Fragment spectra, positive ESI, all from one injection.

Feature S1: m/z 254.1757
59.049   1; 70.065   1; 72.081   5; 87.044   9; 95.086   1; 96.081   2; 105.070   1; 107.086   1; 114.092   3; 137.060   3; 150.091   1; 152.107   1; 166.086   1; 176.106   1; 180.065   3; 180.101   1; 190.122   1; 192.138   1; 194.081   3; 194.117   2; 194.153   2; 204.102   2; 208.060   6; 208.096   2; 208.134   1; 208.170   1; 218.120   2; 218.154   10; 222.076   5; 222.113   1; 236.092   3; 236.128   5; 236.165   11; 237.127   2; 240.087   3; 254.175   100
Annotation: Ion formula C14H24NO3+; adduct and structure open. (p = 0.99). tR 185 s.
Assigned peaks: 254.175 precursor; 236.165 C14H22NO2+ loss of H2O; 218.154 C14H20NO+ loss of 2 H2O; 208.170 C13H22NO+ loss of CH2O2; 208.134 C12H18NO2+ loss of C2H6O; 192.138 C12H18NO+ loss of C2H6O2; 190.122 C12H16NO+ loss of C2H8O2; 180.101 C10H14NO2+ loss of C4H10O; 176.106 C11H14NO+ loss of C3H10O2; 166.086 C9H12NO2+ loss of C5H12O; 152.107 C9H14NO+ loss of C5H10O2; 150.091 C9H12NO+ loss of C5H12O2; 137.060 C8H9O2+ loss of C6H15NO; 114.092 C6H12NO+ loss of C8H12O2; 107.086 C8H11+ loss of C6H13NO3; 105.070 C8H9+ loss of C6H15NO3; 96.081 C6H10N+ loss of C8H14O3; 95.086 C7H11+ loss of C7H13NO3; 87.044 C4H7O2+ loss of C10H17NO; 72.081 C4H10N+ loss of C10H14O3; 70.065 C4H8N+ loss of C10H16O3; 59.049 C3H7O+ loss of C11H17NO2

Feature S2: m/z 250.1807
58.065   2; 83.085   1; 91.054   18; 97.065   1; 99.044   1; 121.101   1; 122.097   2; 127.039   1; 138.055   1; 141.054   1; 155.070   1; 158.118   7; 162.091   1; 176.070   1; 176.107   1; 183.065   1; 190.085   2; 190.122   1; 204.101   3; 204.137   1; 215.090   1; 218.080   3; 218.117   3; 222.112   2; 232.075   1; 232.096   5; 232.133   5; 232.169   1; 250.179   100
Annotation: Ion formula C15H24NO2+; adduct and structure open. (p = 0.99). tR 185 s.
Assigned peaks: 250.179 precursor; 232.169 C15H22NO+ loss of H2O; 176.107 C11H14NO+ loss of C4H10O; 162.091 C10H12NO+ loss of C5H12O; 158.118 C8H16NO2+ loss of C7H8; 138.055 C7H8NO2+ loss of C8H16; 122.097 C8H12N+ loss of C7H12O2; 121.101 C9H13+ loss of C6H11NO2; 99.044 C5H7O2+ loss of C10H17N; 97.065 C6H9O+ loss of C9H15NO; 91.054 C7H7+ loss of C8H17NO2; 83.085 C6H11+ loss of C9H13NO2; 58.065 C3H8N+ loss of C12H16O2
Ranked candidates for C15H23NO2 [M+H]+: 8-(benzylamino)octanoic acid, O=C(O)CCCCCCCNCc1ccccc1: 0.27; 6-(1-phenylpropan-2-ylamino)hexanoic acid, CC(Cc1ccccc1)NCCCCCC(=O)O: 0.10; not listed: 0.63

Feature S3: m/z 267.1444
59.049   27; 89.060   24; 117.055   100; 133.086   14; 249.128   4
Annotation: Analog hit: 2,5,8,11,14-Pentaoxahexadecan-16-ol | COCCOCCOCCOCCOCCO | [M+H]+ | delta +13.9793 | +O -H2. (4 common, 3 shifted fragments) That gives C11H22O7 ([M+H]+). The scaffold is a hypothesis. tR 187 s.
Assigned peaks: 133.086 C6H13O3+ loss of C5H10O4; 117.055 C5H9O3+ loss of C6H14O4; 89.060 C4H9O2+ loss of C7H14O5; 59.049 C3H7O+

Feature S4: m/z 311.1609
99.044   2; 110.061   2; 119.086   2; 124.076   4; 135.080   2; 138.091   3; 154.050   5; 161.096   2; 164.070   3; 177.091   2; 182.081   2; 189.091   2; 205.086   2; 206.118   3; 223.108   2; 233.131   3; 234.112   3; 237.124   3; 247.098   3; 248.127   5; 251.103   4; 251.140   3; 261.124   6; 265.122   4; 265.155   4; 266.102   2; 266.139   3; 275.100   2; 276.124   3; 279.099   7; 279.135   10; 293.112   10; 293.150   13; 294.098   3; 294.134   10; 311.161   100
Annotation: Best ion formula, uncertain: C15H23N2O5+. (p = 0.89). tR 188 s.
Assigned peaks: 311.161 precursor; 294.134 C15H20NO5+ loss of NH3; 293.150 C15H21N2O4+ loss of H2O; 279.135 C14H19N2O4+ loss of CH4O; 276.124 C15H18NO4+ loss of H2O + NH3; 266.139 C14H20NO4+ loss of CH3NO; 266.102 C13H16NO5+ loss of C2H7N; 265.155 C14H21N2O3+ loss of CH2O2; 261.124 C14H17N2O3+ loss of CH6O2; 251.140 C13H19N2O3+ loss of C2H4O2; 251.103 C12H15N2O4+ loss of C3H8O; 248.127 C14H18NO3+ loss of CH5NO2; 237.124 C12H17N2O3+ loss of C3H6O2; 234.112 C13H16NO3+ loss of C2H7NO2; 223.108 C11H15N2O3+ loss of C4H8O2; 206.118 C12H16NO2+ loss of C3H7NO3; 205.086 C12H13O3+ loss of C3H10N2O2; 189.091 C12H13O2+ loss of C3H10N2O3; 182.081 C9H12NO3+ loss of C6H11NO2; 177.091 C11H13O2+ loss of C4H10N2O3; 164.070 C9H10NO2+ loss of C6H13NO3; 161.096 C11H13O+ loss of C4H10N2O4; 154.050 C7H8NO3+ loss of C8H15NO2; 138.091 C8H12NO+ loss of C7H11NO4; 135.080 C9H11O+ loss of C6H12N2O4; 124.076 C7H10NO+ loss of C8H13NO4; 119.086 C9H11+ loss of C6H12N2O5; 110.061 C6H8NO+; 99.044 C5H7O2+

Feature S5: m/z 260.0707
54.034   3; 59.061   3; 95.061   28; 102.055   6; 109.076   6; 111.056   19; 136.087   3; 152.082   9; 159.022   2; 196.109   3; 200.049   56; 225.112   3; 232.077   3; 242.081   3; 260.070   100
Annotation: Likely formula C9H13N3O4S ([M+H]+, ion C9H14N3O4S+). Class: Carboxylic acids and derivatives. (p = 0.94). tR 190 s.
Assigned peaks: 260.070 precursor; 200.049 C7H10N3O2S+ loss of C2H4O2; 196.109 C9H14N3O2+ loss of O2S; 159.022 C5H7N2O2S+ loss of C4H7NO2; 152.082 C7H10N3O+ loss of C2H4O3S; 136.087 C7H10N3+ loss of C2H4O4S; 111.056 C5H7N2O+ loss of C4H7NO3S; 109.076 C6H9N2+ loss of C3H5NO4S; 102.055 C4H8NO2+ loss of C5H6N2O2S; 95.061 C5H7N2+ loss of C4H7NO4S; 59.061 C2H7N2+; 54.034 C3H4N+

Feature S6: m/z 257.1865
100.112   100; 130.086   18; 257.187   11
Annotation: Likely formula C13H24N2O3 ([M+H]+, ion C13H25N2O3+). Class: Carboxylic acids and derivatives. (p = 0.74). tR 190 s.
Assigned peaks: 257.187 precursor; 130.086 C6H12NO2+ loss of C7H13NO; 100.112 C6H14N+ loss of C7H11NO3
Ranked candidates for C13H24N2O3 [M+H]+: CCC(C)C(NC)C(=O)N1CCCC1C(=O)OC (in silico): 0.12; not listed: 0.88

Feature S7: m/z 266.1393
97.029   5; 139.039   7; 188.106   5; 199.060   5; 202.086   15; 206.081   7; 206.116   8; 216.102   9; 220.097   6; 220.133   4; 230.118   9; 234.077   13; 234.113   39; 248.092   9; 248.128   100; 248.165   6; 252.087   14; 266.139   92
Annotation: Ion formula C14H20NO4+; adduct and structure open. (p = 1.00). tR 191 s.
Assigned peaks: 266.139 precursor; 248.128 C14H18NO3+ loss of H2O; 234.113 C13H16NO3+ loss of CH4O; 230.118 C14H16NO2+ loss of 2 H2O; 220.133 C13H18NO2+ loss of CH2O2; 220.097 C12H14NO3+ loss of C2H6O; 216.102 C13H14NO2+ loss of CH6O2; 206.081 C11H12NO3+ loss of C3H8O; 202.086 C12H12NO2+ loss of C2H8O2; 188.106 C12H14NO+ loss of C2H6O3; 139.039 C7H7O3+ loss of C7H13NO; 97.029 C5H5O2+ loss of C9H15NO2

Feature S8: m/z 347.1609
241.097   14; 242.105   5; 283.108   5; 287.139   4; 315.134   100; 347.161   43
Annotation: Ion formula C18H23N2O5+; adduct and structure open. (p = 1.00). tR 191 s.
Assigned peaks: 347.161 precursor; 315.134 C17H19N2O4+ loss of CH4O; 287.139 C16H19N2O3+ loss of C2H4O2; 283.108 C16H15N2O3+ loss of C2H8O2; 241.097 C14H13N2O2+ loss of C4H10O3

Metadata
Listed for the study as a whole: environmental samples, Synechococcus
Acquired on: Q Exactive
Sample: method: positive mode, Q Exactive, MS2 DDA; material: marine DOM extract with 5 ug/mL algae extract added
Project: DOM LCMS Interlab Ring Trial - Lab 2
